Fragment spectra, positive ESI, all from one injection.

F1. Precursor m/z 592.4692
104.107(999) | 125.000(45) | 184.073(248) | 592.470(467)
Lipid LPC O-24:1 (C32H66NO6P, [M+H]+); chains and positions are not fixed. (p = 0.94). Retention time: 882 s.
Fragment ions: 592.470 C32H67NO6P+ (precursor); 184.073 C5H15NO4P+; 125.000 C2H6O4P+; 104.107 C5H14NO+

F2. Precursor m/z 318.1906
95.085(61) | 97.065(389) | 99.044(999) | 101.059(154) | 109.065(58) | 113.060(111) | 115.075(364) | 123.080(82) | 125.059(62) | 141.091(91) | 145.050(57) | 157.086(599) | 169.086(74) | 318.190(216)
Composition C15H28NO6+; not identified further. (p = 0.99). Retention time: 894 s.
Fragment ions: 318.190 C15H28NO6+ (precursor); 169.086 C9H13O3+ loss of C6H15NO3; 157.086 C8H13O3+ loss of C7H15NO3; 145.050 C6H9O4+ loss of C9H19NO2; 141.091 C8H13O2+ loss of C7H15NO4; 125.059 C7H9O2+ loss of C8H19NO4; 123.080 C8H11O+ loss of C7H17NO5; 115.075 C6H11O2+; 113.060 C6H9O2+; 109.065 C7H9O+; 101.059 C5H9O2+; 99.044 C5H7O2+; 97.065 C6H9O+; 95.085 C7H11+

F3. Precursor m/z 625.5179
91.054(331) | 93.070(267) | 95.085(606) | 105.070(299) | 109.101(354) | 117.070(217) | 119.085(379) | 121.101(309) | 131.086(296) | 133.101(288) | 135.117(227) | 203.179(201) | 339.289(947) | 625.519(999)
Likely formula C41H70O5 ([M+H-H2O]+, ion C41H69O4+). Likely class: Glycerolipids. (p = 0.98). Retention time: 903 s.
Fragment ions: 625.519 C41H69O4+ (precursor); 339.289 C21H39O3+; 203.179 C15H23+; 135.117 C10H15+; 133.101 C10H13+; 131.086 C10H11+; 121.101 C9H13+; 119.085 C9H11+; 117.070 C9H9+; 109.101 C8H13+; 105.070 C8H9+; 95.085 C7H11+; 93.070 C7H9+; 91.054 C7H7+

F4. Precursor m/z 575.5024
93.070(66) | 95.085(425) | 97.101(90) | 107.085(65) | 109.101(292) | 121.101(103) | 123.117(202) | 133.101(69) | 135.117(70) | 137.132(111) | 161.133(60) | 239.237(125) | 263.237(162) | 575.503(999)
Composition C37H67O4+; not identified further. Likely class: Glycerolipids. (p = 0.99). Retention time: 905 s.
Fragment ions: 575.503 C37H67O4+ (precursor); 263.237 C18H31O+; 239.237 C16H31O+; 161.133 C12H17+; 137.132 C10H17+; 135.117 C10H15+; 133.101 C10H13+; 123.117 C9H15+; 121.101 C9H13+; 109.101 C8H13+; 107.085 C8H11+; 97.101 C7H13+; 95.085 C7H11+; 93.070 C7H9+

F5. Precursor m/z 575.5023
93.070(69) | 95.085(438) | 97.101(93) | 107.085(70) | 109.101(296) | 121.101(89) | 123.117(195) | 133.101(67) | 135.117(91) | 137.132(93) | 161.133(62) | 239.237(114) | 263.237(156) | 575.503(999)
Composition C37H67O4+; not identified further. Likely class: Glycerolipids. (p = 0.99). Retention time: 915 s.
Fragment ions: 575.503 C37H67O4+ (precursor); 263.237 C18H31O+; 239.237 C16H31O+; 161.133 C12H17+; 137.132 C10H17+; 135.117 C10H15+; 133.101 C10H13+; 123.117 C9H15+; 121.101 C9H13+; 109.101 C8H13+; 107.085 C8H11+; 97.101 C7H13+; 95.085 C7H11+; 93.070 C7H9+

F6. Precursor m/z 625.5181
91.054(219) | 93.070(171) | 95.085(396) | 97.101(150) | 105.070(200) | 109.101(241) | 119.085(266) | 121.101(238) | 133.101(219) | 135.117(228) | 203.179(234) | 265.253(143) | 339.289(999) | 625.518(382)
Likely formula C41H70O5 ([M+H-H2O]+, ion C41H69O4+). Likely class: Glycerolipids. (p = 0.98). Retention time: 929 s.
Fragment ions: 625.518 C41H69O4+ (precursor); 339.289 C21H39O3+; 265.253 C18H33O+; 203.179 C15H23+; 135.117 C10H15+; 133.101 C10H13+; 121.101 C9H13+; 119.085 C9H11+; 109.101 C8H13+; 105.070 C8H9+; 97.101 C7H13+; 95.085 C7H11+; 93.070 C7H9+; 91.054 C7H7+

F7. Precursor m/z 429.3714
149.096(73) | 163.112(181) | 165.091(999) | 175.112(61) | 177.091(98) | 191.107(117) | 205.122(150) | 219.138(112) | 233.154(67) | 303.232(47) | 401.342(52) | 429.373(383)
Composition C29H49O2+; not identified further. Likely class: Prenol lipids. (p = 0.99). Retention time: 961 s.
Fragment ions: 429.373 C29H49O2+ (precursor); 401.342 C27H45O2+ loss of C2H4; 303.232 C20H31O2+ loss of C9H18; 233.154 C15H21O2+ loss of C14H28; 219.138 C14H19O2+; 205.122 C13H17O2+; 191.107 C12H15O2+; 177.091 C11H13O2+; 175.112 C12H15O+; 165.091 C10H13O2+; 163.112 C11H15O+; 149.096 C10H13O+

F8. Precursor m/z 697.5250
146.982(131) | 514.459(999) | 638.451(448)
Lipid SM 32:1;O2 (C37H75N2O6P, [M+Na]+); chains and positions are not fixed. (p = 0.97). Retention time: 971 s.
Fragment ions: 638.451 C34H66NNaO6P+ loss of C3H9N; 514.459 C32H61NNaO2+ loss of C5H14NO4P; 146.982 C2H5NaO4P+

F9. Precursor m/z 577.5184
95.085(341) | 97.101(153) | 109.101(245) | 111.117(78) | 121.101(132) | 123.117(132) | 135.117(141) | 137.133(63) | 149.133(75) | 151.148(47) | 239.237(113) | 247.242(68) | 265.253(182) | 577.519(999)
Composition C37H69O4+; not identified further. Likely class: Glycerolipids. (p = 1.00). Retention time: 995 s.
Fragment ions: 577.519 C37H69O4+ (precursor); 265.253 C18H33O+; 247.242 C18H31+; 239.237 C16H31O+; 151.148 C11H19+; 149.133 C11H17+; 137.133 C10H17+; 135.117 C10H15+; 123.117 C9H15+; 121.101 C9H13+; 111.117 C8H15+; 109.101 C8H13+; 97.101 C7H13+; 95.085 C7H11+

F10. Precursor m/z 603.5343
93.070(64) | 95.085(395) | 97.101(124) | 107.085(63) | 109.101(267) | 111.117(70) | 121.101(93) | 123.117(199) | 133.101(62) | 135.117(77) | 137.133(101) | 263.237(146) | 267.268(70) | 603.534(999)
Likely formula C39H72O5 ([M+H-H2O]+, ion C39H71O4+). Likely class: Glycerolipids. (p = 0.92). Retention time: 1030 s.
Fragment ions: 603.534 C39H71O4+ (precursor); 267.268 C18H35O+; 263.237 C18H31O+; 137.133 C10H17+; 135.117 C10H15+; 133.101 C10H13+; 123.117 C9H15+; 121.101 C9H13+; 111.117 C8H15+; 109.101 C8H13+; 107.085 C8H11+; 97.101 C7H13+; 95.085 C7H11+; 93.070 C7H9+

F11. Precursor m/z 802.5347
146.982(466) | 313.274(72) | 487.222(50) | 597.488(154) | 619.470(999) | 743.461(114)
Likely formula C44H78NO8P ([M+Na]+, ion C44H78NNaO8P+). Likely class: Glycerophospholipids. (p = 0.99). Retention time: 1053 s.
Fragment ions: 743.461 C41H69NaO8P+ loss of C3H9N; 487.222 C25H37NaO6P+; 313.274 C19H37O3+; 146.982 C2H5NaO4P+

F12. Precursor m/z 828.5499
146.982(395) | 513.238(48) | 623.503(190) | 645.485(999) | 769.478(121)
Likely formula C46H80NO8P ([M+Na]+, ion C46H80NNaO8P+). Likely class: Glycerophospholipids. (p = 0.98). Retention time: 1094 s.
Fragment ions: 769.478 C43H71NaO8P+ loss of C3H9N; 513.238 C27H39NaO6P+; 146.982 C2H5NaO4P+

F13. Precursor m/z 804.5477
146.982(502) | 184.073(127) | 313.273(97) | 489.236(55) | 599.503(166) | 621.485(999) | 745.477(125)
Likely formula C44H80NO8P ([M+Na]+, ion C44H80NNaO8P+). Likely class: Glycerophospholipids. (p = 0.95). Retention time: 1124 s.
Fragment ions: 745.477 C41H71NaO8P+ loss of C3H9N; 489.236 C25H39NaO6P+; 313.273 C19H37O3+; 146.982 C2H5NaO4P+

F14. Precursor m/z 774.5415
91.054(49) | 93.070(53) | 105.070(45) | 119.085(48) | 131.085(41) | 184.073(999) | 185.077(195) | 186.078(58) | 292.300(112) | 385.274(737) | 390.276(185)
Composition C45H77NO7P+; not identified further. Likely class: Glycerophospholipids. (p = 0.99). Retention time: 1195 s.
Fragment ions: 390.276 C20H41NO4P+; 385.274 C25H37O3+; 292.300 C20H38N+; 184.073 C5H15NO4P+; 131.085 C10H11+; 119.085 C9H11+; 105.070 C8H9+; 93.070 C7H9+; 91.054 C7H7+

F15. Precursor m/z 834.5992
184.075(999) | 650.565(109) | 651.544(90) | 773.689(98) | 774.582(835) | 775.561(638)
Level 3: PC 40:6 | C48H84NO8P | [M+H]+. Retention time: 1201 s.
Fragment ions: 775.561 C46H80O7P+ loss of C2H5NO; 774.582 C46H81NO6P+ loss of C2H4O2; 184.075 C12H10NO+

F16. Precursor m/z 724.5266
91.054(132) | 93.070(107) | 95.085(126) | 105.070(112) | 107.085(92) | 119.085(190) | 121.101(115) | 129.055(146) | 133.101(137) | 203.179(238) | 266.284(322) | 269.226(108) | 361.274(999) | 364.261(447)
Composition C41H75NO7P+; not identified further. Likely class: Glycerophospholipids. (p = 1.00). Retention time: 1212 s.
Fragment ions: 364.261 C18H39NO4P+; 361.274 C23H37O3+; 269.226 C20H29+; 266.284 C18H36N+; 203.179 C15H23+; 133.101 C10H13+; 129.055 C6H9O3+; 121.101 C9H13+; 119.085 C9H11+; 107.085 C8H11+; 105.070 C8H9+; 95.085 C7H11+; 93.070 C7H9+; 91.054 C7H7+

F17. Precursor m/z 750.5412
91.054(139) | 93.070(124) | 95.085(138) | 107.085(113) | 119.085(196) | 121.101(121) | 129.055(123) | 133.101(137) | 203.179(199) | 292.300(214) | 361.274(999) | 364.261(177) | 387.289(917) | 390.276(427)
Composition C43H77NO7P+; not identified further. Likely class: Glycerophospholipids. (p = 1.00). Retention time: 1221 s.
Fragment ions: 390.276 C20H41NO4P+; 387.289 C25H39O3+; 364.261 C18H39NO4P+; 361.274 C23H37O3+; 292.300 C20H38N+; 203.179 C15H23+; 133.101 C10H13+; 129.055 C6H9O3+; 121.101 C9H13+; 119.085 C9H11+; 107.085 C8H11+; 95.085 C7H11+; 93.070 C7H9+; 91.054 C7H7+

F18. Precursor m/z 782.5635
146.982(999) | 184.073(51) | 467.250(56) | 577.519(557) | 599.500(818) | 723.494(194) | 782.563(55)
Lipid PC 34:1 (C42H82NO8P, [M+Na]+); chains and positions are not fixed. (p = 0.96). Retention time: 1228 s.
Fragment ions: 782.563 C42H82NNaO8P+ (precursor); 723.494 C39H73NaO8P+ loss of C3H9N; 577.519 C37H69O4+; 146.982 C2H5NaO4P+

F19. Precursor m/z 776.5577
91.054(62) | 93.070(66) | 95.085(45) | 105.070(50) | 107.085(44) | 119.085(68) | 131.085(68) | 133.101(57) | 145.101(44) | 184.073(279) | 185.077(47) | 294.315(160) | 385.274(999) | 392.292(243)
Composition C45H79NO7P+; not identified further. Likely class: Glycerophospholipids. (p = 1.00). Retention time: 1298 s.
Fragment ions: 392.292 C20H43NO4P+; 385.274 C25H37O3+; 294.315 C20H40N+; 184.073 C5H15NO4P+; 145.101 C11H13+; 133.101 C10H13+; 131.085 C10H11+; 119.085 C9H11+; 107.085 C8H11+; 105.070 C8H9+; 95.085 C7H11+; 93.070 C7H9+; 91.054 C7H7+

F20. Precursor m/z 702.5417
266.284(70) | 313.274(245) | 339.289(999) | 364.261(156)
Likely formula C39H76NO7P ([M+H]+, ion C39H77NO7P+). Likely class: Glycerophospholipids. (p = 0.99). Retention time: 1307 s.
Fragment ions: 364.261 C18H39NO4P+; 339.289 C21H39O3+; 313.274 C19H37O3+; 266.284 C18H36N+

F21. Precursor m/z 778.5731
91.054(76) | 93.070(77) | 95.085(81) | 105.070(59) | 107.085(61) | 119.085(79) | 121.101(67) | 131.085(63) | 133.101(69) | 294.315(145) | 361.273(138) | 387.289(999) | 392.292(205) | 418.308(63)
Composition C45H81NO7P+; not identified further. Likely class: Glycerophospholipids. (p = 1.00). Retention time: 1318 s.
Fragment ions: 418.308 C22H45NO4P+; 392.292 C20H43NO4P+; 387.289 C25H39O3+; 361.273 C23H37O3+; 294.315 C20H40N+; 133.101 C10H13+; 131.085 C10H11+; 121.101 C9H13+; 119.085 C9H11+; 107.085 C8H11+; 105.070 C8H9+; 95.085 C7H11+; 93.070 C7H9+; 91.054 C7H7+

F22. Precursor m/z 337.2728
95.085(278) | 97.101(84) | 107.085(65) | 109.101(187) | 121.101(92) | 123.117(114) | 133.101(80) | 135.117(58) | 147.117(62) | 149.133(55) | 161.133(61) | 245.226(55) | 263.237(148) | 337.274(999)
Composition C21H37O3+; not identified further. (p = 1.00). Retention time: 1348 s.
Fragment ions: 337.274 C21H37O3+ (precursor); 263.237 C18H31O+ loss of C3H6O2; 245.226 C18H29+ loss of C3H8O3; 161.133 C12H17+ loss of C9H20O3; 149.133 C11H17+ loss of C10H20O3; 147.117 C11H15+ loss of C10H22O3; 135.117 C10H15+; 133.101 C10H13+; 123.117 C9H15+; 121.101 C9H13+; 109.101 C8H13+; 107.085 C8H11+; 97.101 C7H13+; 95.085 C7H11+

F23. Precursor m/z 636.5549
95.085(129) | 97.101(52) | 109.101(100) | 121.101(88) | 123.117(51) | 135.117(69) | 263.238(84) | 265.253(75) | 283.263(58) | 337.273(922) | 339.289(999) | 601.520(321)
diacylglycerol; DG 18:1_18:2; C39H70O5; [M+NH4]+. Double-bond positions are not determined. Retention time: 1350 s.
Fragment ions: 601.520 C39H69O4+ loss of H2O + NH3; 339.289 C21H39O3+; 337.273 C21H37O3+; 283.263 C18H35O2+; 265.253 C18H33O+; 263.238 C18H31O+; 135.117 C10H15+; 123.117 C9H15+; 121.101 C9H13+; 109.101 C8H13+; 97.101 C7H13+; 95.085 C7H11+

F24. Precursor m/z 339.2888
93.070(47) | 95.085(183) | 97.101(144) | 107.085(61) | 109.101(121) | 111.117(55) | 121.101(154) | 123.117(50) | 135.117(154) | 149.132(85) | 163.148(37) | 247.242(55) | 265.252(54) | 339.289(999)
Composition C21H39O3+; not identified further. (p = 1.00). Retention time: 1354 s.
Fragment ions: 339.289 C21H39O3+ (precursor); 265.252 C18H33O+ loss of C3H6O2; 247.242 C18H31+ loss of C3H8O3; 163.148 C12H19+ loss of C9H20O3; 149.132 C11H17+ loss of C10H22O3; 135.117 C10H15+; 123.117 C9H15+; 121.101 C9H13+; 111.117 C8H15+; 109.101 C8H13+; 107.085 C8H11+; 97.101 C7H13+; 95.085 C7H11+; 93.070 C7H9+

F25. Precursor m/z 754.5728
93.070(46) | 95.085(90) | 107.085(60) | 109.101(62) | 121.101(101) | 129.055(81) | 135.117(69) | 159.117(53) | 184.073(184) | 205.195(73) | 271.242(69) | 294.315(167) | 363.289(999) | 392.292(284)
Composition C43H81NO7P+; not identified further. Likely class: Glycerophospholipids. (p = 1.00). Retention time: 1357 s.
Fragment ions: 392.292 C20H43NO4P+; 363.289 C23H39O3+; 294.315 C20H40N+; 271.242 C20H31+; 205.195 C15H25+; 184.073 C5H15NO4P+; 159.117 C12H15+; 135.117 C10H15+; 129.055 C6H9O3+; 121.101 C9H13+; 109.101 C8H13+; 107.085 C8H11+; 95.085 C7H11+; 93.070 C7H9+

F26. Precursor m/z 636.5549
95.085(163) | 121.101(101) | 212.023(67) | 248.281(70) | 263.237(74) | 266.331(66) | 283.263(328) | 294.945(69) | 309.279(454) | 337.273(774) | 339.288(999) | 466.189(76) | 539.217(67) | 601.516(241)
diacylglycerol; DG 18:1_18:2; C39H70O5; [M+NH4]+. Retention time: 1359 s.
Fragment ions: 601.516 C39H69O4+ loss of H2O + NH3; 339.288 C21H39O3+; 337.273 C21H37O3+; 309.279 C20H37O2+; 283.263 C18H35O2+; 263.237 C18H31O+; 121.101 C9H13+; 95.085 C7H11+

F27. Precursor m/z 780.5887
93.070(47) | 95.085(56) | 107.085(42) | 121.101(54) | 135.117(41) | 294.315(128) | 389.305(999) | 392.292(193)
Composition C45H83NO7P+; not identified further. Likely class: Glycerophospholipids. (p = 1.00). Retention time: 1369 s.
Fragment ions: 392.292 C20H43NO4P+; 389.305 C25H41O3+; 294.315 C20H40N+; 135.117 C10H15+; 121.101 C9H13+; 107.085 C8H11+; 95.085 C7H11+; 93.070 C7H9+

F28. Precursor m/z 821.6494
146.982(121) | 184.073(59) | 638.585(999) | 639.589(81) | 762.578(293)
Likely formula C46H91N2O6P ([M+Na]+, ion C46H91N2NaO6P+). Likely class: Sphingolipids. (p = 0.99). Retention time: 1371 s.
Fragment ions: 762.578 C43H82NNaO6P+ loss of C3H9N; 146.982 C2H5NaO4P+

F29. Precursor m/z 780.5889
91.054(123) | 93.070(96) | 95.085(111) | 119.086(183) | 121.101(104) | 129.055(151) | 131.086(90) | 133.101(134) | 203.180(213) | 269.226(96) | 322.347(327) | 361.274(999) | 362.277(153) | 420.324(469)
Composition C45H83NO7P+; not identified further. Likely class: Glycerophospholipids. (p = 1.00). Retention time: 1385 s.
Fragment ions: 361.274 C23H37O3+; 322.347 C22H44N+; 269.226 C20H29+; 203.180 C15H23+; 133.101 C10H13+; 131.086 C10H11+; 129.055 C6H9O3+; 121.101 C9H13+; 119.086 C9H11+; 95.085 C7H11+; 93.070 C7H9+; 91.054 C7H7+

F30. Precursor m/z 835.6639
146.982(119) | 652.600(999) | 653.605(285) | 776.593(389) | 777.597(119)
Likely formula C47H93N2O6P ([M+Na]+, ion C47H93N2NaO6P+). Likely class: Sphingolipids. (p = 0.95). Retention time: 1390 s.
Fragment ions: 776.593 C44H84NNaO6P+ loss of C3H9N; 146.982 C2H5NaO4P+

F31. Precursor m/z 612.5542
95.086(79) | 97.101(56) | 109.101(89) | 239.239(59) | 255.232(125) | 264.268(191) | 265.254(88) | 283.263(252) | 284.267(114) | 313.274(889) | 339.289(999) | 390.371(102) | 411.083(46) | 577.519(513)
[M+NH4]+ of DG 16:0_18:1, C37H70O5 (rule-based lipid annotation). Double-bond positions are not determined. Retention time: 1400 s.
Fragment ions: 577.519 C37H69O4+ loss of H2O + NH3; 339.289 C21H39O3+; 313.274 C19H37O3+; 283.263 C18H35O2+; 264.268 C18H34N+; 255.232 C16H31O2+; 109.101 C8H13+; 97.101 C7H13+; 95.086 C7H11+

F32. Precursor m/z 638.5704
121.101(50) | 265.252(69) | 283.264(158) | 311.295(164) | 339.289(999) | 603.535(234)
diacylglycerol; DG 18:1_18:1; C39H72O5; [M+NH4]+. Chain lengths come from the fragments; sn-positions and double-bond positions are open. Retention time: 1402 s.
Fragment ions: 603.535 C39H71O4+ loss of H2O + NH3; 339.289 C21H39O3+; 311.295 C20H39O2+; 283.264 C18H35O2+; 265.252 C18H33O+; 121.101 C9H13+

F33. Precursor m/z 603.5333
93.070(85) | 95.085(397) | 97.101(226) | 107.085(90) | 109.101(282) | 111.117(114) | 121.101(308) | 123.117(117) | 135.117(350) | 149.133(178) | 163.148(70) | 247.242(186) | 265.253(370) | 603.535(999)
Composition C39H71O4+; not identified further. Likely class: Glycerolipids. (p = 1.00). Retention time: 1403 s.
Fragment ions: 603.535 C39H71O4+ (precursor); 265.253 C18H33O+; 247.242 C18H31+; 163.148 C12H19+; 149.133 C11H17+; 135.117 C10H15+; 123.117 C9H15+; 121.101 C9H13+; 111.117 C8H15+; 109.101 C8H13+; 107.085 C8H11+; 97.101 C7H13+; 95.085 C7H11+; 93.070 C7H9+

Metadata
Instrument: LTQ Velos ETD
Study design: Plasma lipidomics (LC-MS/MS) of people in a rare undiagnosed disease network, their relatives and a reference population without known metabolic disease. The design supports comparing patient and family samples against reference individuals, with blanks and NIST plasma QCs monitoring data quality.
Run type: pooled QC
Method: LC-MS/MS lipidomics positive mode
Project: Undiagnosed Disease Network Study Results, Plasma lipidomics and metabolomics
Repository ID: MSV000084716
